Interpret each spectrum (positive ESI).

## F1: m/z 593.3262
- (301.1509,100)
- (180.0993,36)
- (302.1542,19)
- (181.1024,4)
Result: Ion formula C33H45N4O6+; adduct and structure open. Likely class: Tetrapyrroles and derivatives. Estimated probability 1.00. Observed at 406 s.

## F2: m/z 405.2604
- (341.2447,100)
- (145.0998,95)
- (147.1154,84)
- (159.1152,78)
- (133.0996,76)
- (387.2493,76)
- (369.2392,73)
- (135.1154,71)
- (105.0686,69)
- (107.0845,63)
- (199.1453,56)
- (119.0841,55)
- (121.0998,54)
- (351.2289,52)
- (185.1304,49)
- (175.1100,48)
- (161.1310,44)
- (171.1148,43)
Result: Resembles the [M+H-2H2O]+ spectrum of 1beta,3alpha,7alpha-Trihydroxy-5beta-cholan-24-oic Acid (CC(CCC(=O)O)C1CCC2C3C(O)CC4CC(O)CC(O)C4(C)C3CCC12C, m/z 373.2737); the precursor differs by +O2. Ion formula C24H37O5+. The link is tentative. Observed at 314 s.
Annotated peaks: m/z 105.0686 C8H9+; m/z 107.0845 C8H11+; m/z 119.0841 C9H11+; m/z 121.0998 C9H13+; m/z 133.0996 C10H13+; m/z 135.1154 C10H15+; m/z 145.0998 C11H13+; m/z 147.1154 C11H15+; m/z 159.1152 C12H15+; m/z 161.1310 C12H17+; m/z 171.1148 C13H15+; m/z 175.1100 C12H15O+; m/z 185.1304 C14H17+; m/z 199.1453 C15H19+; m/z 351.2289 C24H31O2+ (3 H2O lost); m/z 369.2392 C24H33O3+ (2 H2O lost); m/z 387.2493 C24H35O4+ (H2O lost)

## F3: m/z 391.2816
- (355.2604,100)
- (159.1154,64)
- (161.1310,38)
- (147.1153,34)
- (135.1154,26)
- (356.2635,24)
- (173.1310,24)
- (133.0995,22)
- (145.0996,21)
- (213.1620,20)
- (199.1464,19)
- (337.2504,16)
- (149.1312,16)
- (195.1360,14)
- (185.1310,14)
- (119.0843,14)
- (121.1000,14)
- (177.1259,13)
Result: Ion C24H39O4+, likely [M+H]+ of C24H38O4; structure open. Likely class: Steroids and steroid derivatives. Estimated probability 0.81. Observed at 297 s.
Annotated peaks: m/z 119.0843 C9H11+; m/z 121.1000 C9H13+; m/z 133.0995 C10H13+; m/z 135.1154 C10H15+; m/z 145.0996 C11H13+; m/z 147.1153 C11H15+; m/z 149.1312 C11H17+; m/z 159.1154 C12H15+; m/z 161.1310 C12H17+; m/z 173.1310 C13H17+; m/z 177.1259 C12H17O+; m/z 185.1310 C14H17+; m/z 195.1360 C12H19O2+; m/z 199.1464 C15H19+; m/z 213.1620 C16H21+; m/z 337.2504 C24H33O+ (3 H2O lost); m/z 355.2604 C24H35O2+ (2 H2O lost)
Candidates, with the chance of each: 0.16 CC(CCC(=O)O)C1CCC2C3CC(=O)C4CC(O)CCC4(C)C3CCC12C as [M+H]+; 0.06 3beta,7beta-Dihydroxychol-5-en-24-oic Acid, CC(CCC(=O)O)C1CCC2C3C(O)C=C4CC(O)CCC4(C)C3CCC12C as [M+H]+; 0.04 Muricholic acid, CC(CCC(=O)O)C1CCC2C3C(O)C(O)C4CC(O)CCC4(C)C3CCC12C as [M+H-H2O]+; 0.04 12alpha-hydroxy-3-oxo-5beta-cholan-24-oate, CC(CCC(=O)O)C1CCC2C3CCC4CC(=O)CCC4(C)C3CC(O)C12C as [M+H]+; 0.70 something else

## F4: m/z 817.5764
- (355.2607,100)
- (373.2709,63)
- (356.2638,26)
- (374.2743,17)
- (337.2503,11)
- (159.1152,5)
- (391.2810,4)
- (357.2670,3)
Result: Ion formula C48H81O10+; adduct and structure open. Likely class: Steroids and steroid derivatives. Estimated probability 1.00. Observed at 297 s.
Annotated peaks: m/z 159.1152 C12H15+; m/z 337.2503 C24H33O+; m/z 355.2607 C24H35O2+; m/z 373.2709 C24H37O3+
Candidates for C24H40O5 [2M+H]+, with the chance of each: 0.30 cholic acid, CC(CCC(=O)O)C1CCC2C3C(O)CC4CC(O)CCC4(C)C3CC(O)C12C; 0.70 something else

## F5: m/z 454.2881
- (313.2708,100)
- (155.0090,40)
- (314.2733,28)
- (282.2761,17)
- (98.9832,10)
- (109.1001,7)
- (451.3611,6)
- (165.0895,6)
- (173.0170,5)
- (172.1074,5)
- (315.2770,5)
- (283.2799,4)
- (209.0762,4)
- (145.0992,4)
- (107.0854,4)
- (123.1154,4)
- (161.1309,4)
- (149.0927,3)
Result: Lipid: LPE 16:0 (C21H44NO7P, [M+H]+). Observed at 389 s.
Annotated peaks: m/z 98.9832 H4O4P+; m/z 109.1001 C8H13+; m/z 155.0090 C3H8O5P+; m/z 165.0895 C10H13O2+; m/z 282.2761 C18H36NO+; m/z 313.2708 C19H37O3+

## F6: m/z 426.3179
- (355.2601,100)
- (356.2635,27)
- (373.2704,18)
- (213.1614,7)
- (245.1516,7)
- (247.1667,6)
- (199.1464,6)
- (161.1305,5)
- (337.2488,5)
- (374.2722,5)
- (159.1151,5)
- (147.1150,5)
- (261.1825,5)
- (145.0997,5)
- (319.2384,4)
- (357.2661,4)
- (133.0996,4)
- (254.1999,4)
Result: Level 3: C24H40O5 | [M+NH4]+ | cholic acid or isomer | CC(CCC(=O)O)C1CCC2C3C(O)CC4CC(O)CCC4(C)C3CC(O)C12C. Observed at 320 s.
Annotated peaks: m/z 133.0996 C10H13+; m/z 145.0997 C11H13+; m/z 147.1150 C11H15+; m/z 159.1151 C12H15+; m/z 161.1305 C12H17+; m/z 199.1464 C15H19+; m/z 213.1614 C16H21+; m/z 337.2488 C24H33O+ (H11NO4 lost); m/z 355.2601 C24H35O2+ (H9NO3 lost); m/z 373.2704 C24H37O3+ (2 H2O + NH3 lost)

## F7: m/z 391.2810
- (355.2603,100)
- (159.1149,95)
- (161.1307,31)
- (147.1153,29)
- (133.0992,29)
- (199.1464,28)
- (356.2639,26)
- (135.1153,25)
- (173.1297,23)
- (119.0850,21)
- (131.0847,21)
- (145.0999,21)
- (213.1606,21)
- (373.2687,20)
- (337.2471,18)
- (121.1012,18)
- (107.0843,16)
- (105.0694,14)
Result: Ion C24H39O4+, likely [M+H]+ of C24H38O4; structure open. Likely class: Steroids and steroid derivatives. Estimated probability 0.80. Observed at 339 s.
Annotated peaks: m/z 105.0694 C8H9+; m/z 107.0843 C8H11+; m/z 119.0850 C9H11+; m/z 121.1012 C9H13+; m/z 131.0847 C10H11+; m/z 133.0992 C10H13+; m/z 135.1153 C10H15+; m/z 145.0999 C11H13+; m/z 147.1153 C11H15+; m/z 159.1149 C12H15+; m/z 161.1307 C12H17+; m/z 173.1297 C13H17+; m/z 199.1464 C15H19+; m/z 213.1606 C16H21+; m/z 337.2471 C24H33O+ (3 H2O lost); m/z 355.2603 C24H35O2+ (2 H2O lost); m/z 373.2687 C24H37O3+ (H2O lost)
Candidates, with the chance of each: 0.16 CC(CCC(=O)O)C1CCC2C3CC(=O)C4CC(O)CCC4(C)C3CCC12C as [M+H]+; 0.06 3beta,7beta-Dihydroxychol-5-en-24-oic Acid, CC(CCC(=O)O)C1CCC2C3C(O)C=C4CC(O)CCC4(C)C3CCC12C as [M+H]+; 0.04 Muricholic acid, CC(CCC(=O)O)C1CCC2C3C(O)C(O)C4CC(O)CCC4(C)C3CCC12C as [M+H-H2O]+; 0.04 12alpha-hydroxy-3-oxo-5beta-cholan-24-oate, CC(CCC(=O)O)C1CCC2C3CCC4CC(=O)CCC4(C)C3CC(O)C12C as [M+H]+; 0.70 something else

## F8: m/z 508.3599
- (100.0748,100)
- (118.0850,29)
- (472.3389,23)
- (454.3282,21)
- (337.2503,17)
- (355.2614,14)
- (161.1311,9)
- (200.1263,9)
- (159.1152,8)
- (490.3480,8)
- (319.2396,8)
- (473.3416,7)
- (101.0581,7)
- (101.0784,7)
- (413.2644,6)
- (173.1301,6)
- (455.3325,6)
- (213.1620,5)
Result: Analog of Thr-bMCA (CC(O)C(NC(=O)CCC(C)C1CCC2C3C(O)C(O)C4CC(O)CCC4(C)C3CCC12C)C(=O)O); mass difference -1.9793, +CH2 -O. Ion C29H50NO6+, neutral C29H49NO6. The scaffold is a hypothesis. Observed at 285 s.
Annotated peaks: m/z 100.0748 C5H10NO+; m/z 118.0850 C5H12NO2+; m/z 159.1152 C12H15+; m/z 161.1311 C12H17+; m/z 173.1301 C13H17+; m/z 200.1263 C10H18NO3+; m/z 213.1620 C16H21+; m/z 454.3282 C29H44NO3+ (3 H2O lost); m/z 472.3389 C29H46NO4+ (2 H2O lost)

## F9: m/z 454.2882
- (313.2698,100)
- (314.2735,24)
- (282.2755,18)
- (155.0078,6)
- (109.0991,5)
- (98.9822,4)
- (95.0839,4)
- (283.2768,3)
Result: Fragments are those of a lysophosphatidylethanolamine. Mass fits LPE 16:0, C21H44NO7P, as [M+H]+. The spectrum gives chain length, not branching or attachment site. Observed at 394 s.
Annotated peaks: m/z 95.0839 C7H11+; m/z 98.9822 H4O4P+; m/z 109.0991 C8H13+; m/z 155.0078 C3H8O5P+; m/z 282.2755 C18H36NO+; m/z 313.2698 C19H37O3+

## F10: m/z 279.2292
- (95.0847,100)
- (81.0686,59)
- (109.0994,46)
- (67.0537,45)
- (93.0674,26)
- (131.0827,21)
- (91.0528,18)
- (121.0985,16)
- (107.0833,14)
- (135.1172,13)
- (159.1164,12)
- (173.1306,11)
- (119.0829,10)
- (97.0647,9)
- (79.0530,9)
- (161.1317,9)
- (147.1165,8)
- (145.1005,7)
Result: Ion formula C18H31O2+; adduct and structure open. Likely class: Fatty Acyls. Estimated probability 1.00. Observed at 395 s.
Annotated peaks: m/z 67.0537 C5H7+; m/z 79.0530 C6H7+; m/z 81.0686 C6H9+; m/z 91.0528 C7H7+; m/z 93.0674 C7H9+; m/z 95.0847 C7H11+; m/z 97.0647 C6H9O+; m/z 107.0833 C8H11+; m/z 109.0994 C8H13+; m/z 119.0829 C9H11+; m/z 121.0985 C9H13+; m/z 135.1172 C10H15+; m/z 145.1005 C11H13+; m/z 147.1165 C11H15+; m/z 161.1317 C12H17+

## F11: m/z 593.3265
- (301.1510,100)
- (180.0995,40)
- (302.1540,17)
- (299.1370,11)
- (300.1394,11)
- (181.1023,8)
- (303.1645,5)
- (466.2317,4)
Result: Ion C33H45N4O6+, likely [M+H]+ of C33H44N4O6; structure open. Likely class: Tetrapyrroles and derivatives. Estimated probability 0.97. Observed at 403 s.
Annotated peaks: m/z 299.1370 C17H19N2O3+; m/z 303.1645 C12H23N4O5+
Candidates for C33H44N4O6 [M+H]+, with the chance of each: 0.45 Urobilinogen, CCC1=C(C)C(Cc2[nH]c(Cc3[nH]c(CC4NC(=O)C(C)=C4CC)c(C)c3CCC(=O)O)c(CCC(=O)O)c2C)NC1=O; 0.55 something else

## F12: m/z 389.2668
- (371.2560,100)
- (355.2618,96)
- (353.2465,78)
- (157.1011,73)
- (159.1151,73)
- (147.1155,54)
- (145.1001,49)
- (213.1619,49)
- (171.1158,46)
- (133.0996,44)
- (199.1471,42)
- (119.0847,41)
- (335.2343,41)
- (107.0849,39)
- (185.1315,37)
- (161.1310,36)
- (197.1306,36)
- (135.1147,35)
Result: Ion formula C24H37O4+; adduct and structure open. Likely class: Steroids and steroid derivatives. Estimated probability 1.00. Observed at 282 s.
Annotated peaks: m/z 107.0849 C8H11+; m/z 119.0847 C9H11+; m/z 133.0996 C10H13+; m/z 135.1147 C10H15+; m/z 145.1001 C11H13+; m/z 147.1155 C11H15+; m/z 157.1011 C12H13+; m/z 159.1151 C12H15+; m/z 161.1310 C12H17+; m/z 171.1158 C13H15+; m/z 185.1315 C14H17+; m/z 197.1306 C15H17+; m/z 199.1471 C15H19+; m/z 213.1619 C16H21+; m/z 335.2343 C24H31O+ (3 H2O lost); m/z 353.2465 C24H33O2+ (2 H2O lost); m/z 371.2560 C24H35O3+ (H2O lost)

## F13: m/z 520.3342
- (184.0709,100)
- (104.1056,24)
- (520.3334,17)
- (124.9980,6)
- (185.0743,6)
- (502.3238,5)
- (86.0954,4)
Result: lysophosphatidylcholine; LPC 18:2; C26H50NO7P; [M+H]+. Observed at 385 s.
Annotated peaks: m/z 86.0954 C5H12N+; m/z 104.1056 C5H14NO+; m/z 124.9980 C2H6O4P+; m/z 184.0709 C5H15NO4P+; m/z 502.3238 C26H49NO6P+ (H2O lost); m/z 520.3334 precursor

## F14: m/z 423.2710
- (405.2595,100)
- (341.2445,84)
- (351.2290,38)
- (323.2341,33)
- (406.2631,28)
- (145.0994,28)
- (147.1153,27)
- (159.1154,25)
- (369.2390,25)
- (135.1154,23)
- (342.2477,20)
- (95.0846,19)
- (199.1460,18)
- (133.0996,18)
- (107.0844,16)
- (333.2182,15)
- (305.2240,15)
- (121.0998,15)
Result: Level 3: related to the [M+H]+ ion of 12-Ketolithocholic acid, CC(CCC(=O)O)C1CCC2C3CCC4CC(O)CCC4(C)C3CC(=O)C12C, with +O2 (+31.9898 Da). That gives C24H38O6 ([M+H]+). Treat the relationship as a lead only. Observed at 315 s.
Annotated peaks: m/z 95.0846 C7H11+; m/z 107.0844 C8H11+; m/z 121.0998 C9H13+; m/z 133.0996 C10H13+; m/z 135.1154 C10H15+; m/z 145.0994 C11H13+; m/z 147.1153 C11H15+; m/z 159.1154 C12H15+; m/z 199.1460 C15H19+; m/z 341.2445 C23H33O2+ (CH6O4 lost); m/z 351.2290 C24H31O2+ (H8O4 lost); m/z 369.2390 C24H33O3+ (3 H2O lost); m/z 405.2595 C24H37O5+ (H2O lost)

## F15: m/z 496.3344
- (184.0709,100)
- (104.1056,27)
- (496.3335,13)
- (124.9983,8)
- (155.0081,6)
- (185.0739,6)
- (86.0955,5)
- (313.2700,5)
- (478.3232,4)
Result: lysophosphatidylcholine; LPC 16:0; C24H50NO7P; [M+H]+. Observed at 400 s.
Annotated peaks: m/z 86.0955 C5H12N+; m/z 104.1056 C5H14NO+; m/z 124.9983 C2H6O4P+; m/z 155.0081 C3H8O5P+; m/z 184.0709 C5H15NO4P+; m/z 313.2700 C19H37O3+; m/z 478.3232 C24H49NO6P+ (H2O lost); m/z 496.3335 precursor

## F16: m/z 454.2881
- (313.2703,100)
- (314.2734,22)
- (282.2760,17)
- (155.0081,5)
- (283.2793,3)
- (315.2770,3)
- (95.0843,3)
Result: Fragments are those of a lysophosphatidylethanolamine. Mass fits LPE 16:0, C21H44NO7P, as [M+H]+. Branching and the place of the chain on the backbone are not determined. Observed at 392 s.
Annotated peaks: m/z 155.0081 C3H8O5P+; m/z 282.2760 C18H36NO+; m/z 313.2703 C19H37O3+

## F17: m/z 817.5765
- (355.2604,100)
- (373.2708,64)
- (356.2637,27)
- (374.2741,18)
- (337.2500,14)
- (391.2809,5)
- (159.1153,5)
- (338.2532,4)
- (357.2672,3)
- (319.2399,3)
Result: Ion formula C48H81O10+; adduct and structure open. Estimated probability 1.00. Observed at 298 s.
Annotated peaks: m/z 159.1153 C12H15+; m/z 337.2500 C24H33O+; m/z 355.2604 C24H35O2+; m/z 373.2708 C24H37O3+; m/z 391.2809 C24H39O4+
Candidates for C24H40O5 [2M+H]+, with the chance of each: 0.30 cholic acid, CC(CCC(=O)O)C1CCC2C3C(O)CC4CC(O)CCC4(C)C3CC(O)C12C; 0.70 something else

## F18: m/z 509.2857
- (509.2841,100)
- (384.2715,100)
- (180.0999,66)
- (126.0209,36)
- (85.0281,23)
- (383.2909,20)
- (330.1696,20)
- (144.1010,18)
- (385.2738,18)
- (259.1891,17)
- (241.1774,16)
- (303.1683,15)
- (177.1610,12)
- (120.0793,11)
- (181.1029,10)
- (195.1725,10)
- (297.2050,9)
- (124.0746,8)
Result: Unassigned. Observed at 258 s.

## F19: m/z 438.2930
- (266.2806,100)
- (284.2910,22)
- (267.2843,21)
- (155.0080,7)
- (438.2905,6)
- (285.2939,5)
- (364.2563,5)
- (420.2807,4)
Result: Ion C21H45NO6P+, likely [M+H]+ of C21H44NO6P; structure open. Likely class: Glycerophospholipids. Estimated probability 0.98. Observed at 403 s.
Annotated peaks: m/z 155.0080 C3H8O5P+; m/z 266.2806 C18H36N+; m/z 284.2910 C18H38NO+; m/z 364.2563 C18H39NO4P+ (C3H6O2 lost); m/z 420.2807 C21H43NO5P+ (H2O lost); m/z 438.2905 precursor

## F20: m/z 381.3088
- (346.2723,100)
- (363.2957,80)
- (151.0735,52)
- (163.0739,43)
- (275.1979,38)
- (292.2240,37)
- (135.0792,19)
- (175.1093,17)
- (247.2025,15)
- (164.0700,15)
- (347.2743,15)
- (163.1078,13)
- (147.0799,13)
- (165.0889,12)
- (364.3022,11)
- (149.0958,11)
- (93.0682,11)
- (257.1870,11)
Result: Best ion formula, uncertain: C22H41N2O3+. Estimated probability 0.55. Observed at 313 s.
Annotated peaks: m/z 93.0682 C7H9+; m/z 135.0792 C9H11O+; m/z 147.0799 C10H11O+; m/z 149.0958 C10H13O+; m/z 151.0735 C9H11O2+; m/z 163.0739 C10H11O2+; m/z 163.1078 C6H15N2O3+; m/z 164.0700 C9H10NO2+; m/z 165.0889 C10H13O2+; m/z 175.1093 C12H15O+; m/z 257.1870 C13H25N2O3+; m/z 292.2240 C18H30NO2+ (C4H11NO lost); m/z 346.2723 C22H36NO2+ (H2O + NH3 lost); m/z 363.2957 C22H39N2O2+ (H2O lost)

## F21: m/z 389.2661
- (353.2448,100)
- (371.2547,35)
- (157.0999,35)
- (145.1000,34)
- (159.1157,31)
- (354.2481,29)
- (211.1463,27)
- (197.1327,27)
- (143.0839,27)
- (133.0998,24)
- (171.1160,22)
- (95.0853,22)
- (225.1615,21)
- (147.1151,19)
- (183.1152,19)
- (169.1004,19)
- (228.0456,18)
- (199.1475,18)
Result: Ion formula C24H37O4+; adduct and structure open. Likely class: Steroids and steroid derivatives. Estimated probability 1.00. Observed at 265 s.
Annotated peaks: m/z 95.0853 C7H11+; m/z 133.0998 C10H13+; m/z 143.0839 C11H11+; m/z 145.1000 C11H13+; m/z 147.1151 C11H15+; m/z 157.0999 C12H13+; m/z 159.1157 C12H15+; m/z 169.1004 C13H13+; m/z 171.1160 C13H15+; m/z 183.1152 C14H15+; m/z 197.1327 C15H17+; m/z 199.1475 C15H19+; m/z 211.1463 C16H19+; m/z 225.1615 C17H21+; m/z 353.2448 C24H33O2+ (2 H2O lost); m/z 371.2547 C24H35O3+ (H2O lost)

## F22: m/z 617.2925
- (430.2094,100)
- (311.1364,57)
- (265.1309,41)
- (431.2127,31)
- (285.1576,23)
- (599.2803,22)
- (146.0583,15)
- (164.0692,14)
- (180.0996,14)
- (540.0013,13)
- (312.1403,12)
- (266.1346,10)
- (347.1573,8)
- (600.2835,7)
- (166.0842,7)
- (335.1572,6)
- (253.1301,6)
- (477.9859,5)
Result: Ion C34H41N4O7+, likely [M+H]+ of C34H40N4O7; structure open. Estimated probability 0.94. Observed at 307 s.
Annotated peaks: m/z 146.0583 C9H8NO+; m/z 164.0692 C9H10NO2+; m/z 166.0842 C9H12NO2+; m/z 180.0996 C10H14NO2+; m/z 285.1576 C17H21N2O2+; m/z 599.2803 C34H39N4O6+ (H2O lost)
Candidates for C34H40N4O7 [M+H]+, with the chance of each: 0.11 C=CC1=C(C)C(Cc2[nH]c(C3c4[nH]c(Cc5[nH]c(C=O)c(C)c5CC)c(C)c4C(O)C3C(=O)O)c(CCC(=O)O)c2C)NC1=O (in silico); 0.89 something else

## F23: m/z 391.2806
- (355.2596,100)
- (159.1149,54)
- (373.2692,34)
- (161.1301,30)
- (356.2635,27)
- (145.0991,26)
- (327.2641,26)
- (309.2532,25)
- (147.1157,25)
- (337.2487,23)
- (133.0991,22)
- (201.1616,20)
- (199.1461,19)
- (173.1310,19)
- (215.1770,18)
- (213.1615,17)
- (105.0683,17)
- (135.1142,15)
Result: Ion C24H39O4+, likely [M+H]+ of C24H38O4; structure open. Likely class: Steroids and steroid derivatives. Estimated probability 0.79. Observed at 337 s.
Annotated peaks: m/z 105.0683 C8H9+; m/z 133.0991 C10H13+; m/z 135.1142 C10H15+; m/z 145.0991 C11H13+; m/z 147.1157 C11H15+; m/z 159.1149 C12H15+; m/z 161.1301 C12H17+; m/z 173.1310 C13H17+; m/z 199.1461 C15H19+; m/z 201.1616 C15H21+; m/z 213.1615 C16H21+; m/z 215.1770 C16H23+; m/z 309.2532 C23H33+ (CH6O4 lost); m/z 327.2641 C23H35O+ (CH2O2 + H2O lost); m/z 337.2487 C24H33O+ (3 H2O lost); m/z 355.2596 C24H35O2+ (2 H2O lost); m/z 373.2692 C24H37O3+ (H2O lost)
Candidates for C24H38O4 [M+H]+, with the chance of each: 0.09 CC(CCC(=O)O)C1CCC2C3CC(=O)C4CC(O)CCC4(C)C3CCC12C; 0.05 3beta,7beta-Dihydroxychol-5-en-24-oic Acid, CC(CCC(=O)O)C1CCC2C3C(O)C=C4CC(O)CCC4(C)C3CCC12C; 0.86 something else

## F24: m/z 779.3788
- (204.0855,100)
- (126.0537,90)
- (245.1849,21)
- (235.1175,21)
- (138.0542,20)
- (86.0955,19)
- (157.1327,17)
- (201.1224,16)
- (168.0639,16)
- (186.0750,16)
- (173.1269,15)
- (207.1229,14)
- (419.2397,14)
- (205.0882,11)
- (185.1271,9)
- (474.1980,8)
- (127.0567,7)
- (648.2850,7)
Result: Unknown. Observed at 251 s.

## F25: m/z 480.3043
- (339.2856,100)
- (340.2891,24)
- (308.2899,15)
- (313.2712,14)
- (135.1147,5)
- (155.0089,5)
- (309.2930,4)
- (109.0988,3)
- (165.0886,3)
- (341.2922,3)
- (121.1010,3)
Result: lysophosphatidylethanolamine; LPE 18:1; C23H46NO7P; [M+H]+. Double-bond position and branching are not determined. Observed at 401 s.
Annotated peaks: m/z 135.1147 C10H15+; m/z 155.0089 C3H8O5P+; m/z 308.2899 C20H38NO+; m/z 313.2712 C19H37O3+; m/z 339.2856 C21H39O3+

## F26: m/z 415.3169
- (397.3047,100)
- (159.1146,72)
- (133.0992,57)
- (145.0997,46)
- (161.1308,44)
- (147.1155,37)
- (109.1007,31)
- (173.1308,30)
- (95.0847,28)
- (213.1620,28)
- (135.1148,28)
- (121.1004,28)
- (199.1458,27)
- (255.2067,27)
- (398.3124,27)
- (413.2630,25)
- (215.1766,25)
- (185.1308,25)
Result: Ion formula C27H43O3+; adduct and structure open. Likely class: Steroids and steroid derivatives. Estimated probability 1.00. Observed at 348 s.
Annotated peaks: m/z 95.0847 C7H11+; m/z 109.1007 C8H13+; m/z 121.1004 C9H13+; m/z 133.0992 C10H13+; m/z 135.1148 C10H15+; m/z 145.0997 C11H13+; m/z 147.1155 C11H15+; m/z 159.1146 C12H15+; m/z 161.1308 C12H17+; m/z 173.1308 C13H17+; m/z 185.1308 C14H17+; m/z 199.1458 C15H19+; m/z 213.1620 C16H21+; m/z 215.1766 C16H23+; m/z 255.2067 C19H27+; m/z 397.3047 C27H41O2+ (H2O lost)

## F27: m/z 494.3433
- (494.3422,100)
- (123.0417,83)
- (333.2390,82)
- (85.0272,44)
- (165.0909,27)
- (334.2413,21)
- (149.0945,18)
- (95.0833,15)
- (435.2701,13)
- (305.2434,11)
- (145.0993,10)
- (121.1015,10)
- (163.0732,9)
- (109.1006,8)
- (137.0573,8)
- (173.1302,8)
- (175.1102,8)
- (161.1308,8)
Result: Lipid: CAR 21:4;O2 (C28H47NO6, [M+H]+). The places of the oxygens and of any double bond are not determined. Observed at 339 s.
Annotated peaks: m/z 85.0272 C4H5O2+; m/z 95.0833 C7H11+; m/z 109.1006 C8H13+; m/z 121.1015 C9H13+; m/z 123.0417 C7H7O2+; m/z 137.0573 C8H9O2+; m/z 145.0993 C11H13+; m/z 149.0945 C10H13O+; m/z 161.1308 C12H17+; m/z 163.0732 C10H11O2+; m/z 165.0909 C10H13O2+; m/z 173.1302 C13H17+; m/z 175.1102 C12H15O+; m/z 305.2434 C20H33O2+; m/z 333.2390 C21H33O3+; m/z 435.2701 C25H39O6+ (C3H9N lost); m/z 494.3422 precursor

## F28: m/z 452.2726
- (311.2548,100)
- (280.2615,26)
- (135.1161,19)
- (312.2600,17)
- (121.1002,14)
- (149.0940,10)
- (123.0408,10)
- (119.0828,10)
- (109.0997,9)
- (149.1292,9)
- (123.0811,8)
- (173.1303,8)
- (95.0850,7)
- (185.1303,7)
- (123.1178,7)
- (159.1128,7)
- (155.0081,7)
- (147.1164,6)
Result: Lipid: LPE 16:1 (C21H42NO7P, [M+H]+). Observed at 370 s.
Annotated peaks: m/z 95.0850 C7H11+; m/z 109.0997 C8H13+; m/z 121.1002 C9H13+; m/z 123.0811 C8H11O+; m/z 123.1178 C9H15+; m/z 135.1161 C10H15+; m/z 147.1164 C11H15+; m/z 149.0940 C10H13O+; m/z 155.0081 C3H8O5P+; m/z 173.1303 C13H17+; m/z 185.1303 C14H17+; m/z 280.2615 C18H34NO+; m/z 311.2548 C19H35O3+

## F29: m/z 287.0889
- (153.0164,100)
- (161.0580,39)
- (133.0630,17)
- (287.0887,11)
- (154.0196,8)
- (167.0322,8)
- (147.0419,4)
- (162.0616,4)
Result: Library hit: isosakuranetin; C16H14O5; [M+H]+; COc1ccc(C2CC(=O)c3c(O)cc(O)cc3O2)cc1. Observed at 321 s.
Annotated peaks: m/z 133.0630 C9H9O+; m/z 147.0419 C9H7O2+; m/z 153.0164 C7H5O4+; m/z 161.0580 C10H9O2+; m/z 167.0322 C8H7O4+; m/z 287.0887 precursor

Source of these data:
Organism: Mus musculus
Instrument: maXis
Preparation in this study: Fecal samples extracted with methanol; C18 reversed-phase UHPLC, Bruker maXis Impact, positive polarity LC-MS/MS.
Extract: methanol
Material: feces
Method: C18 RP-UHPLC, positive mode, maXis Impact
Project: SEED Mouse Fecal
MassIVE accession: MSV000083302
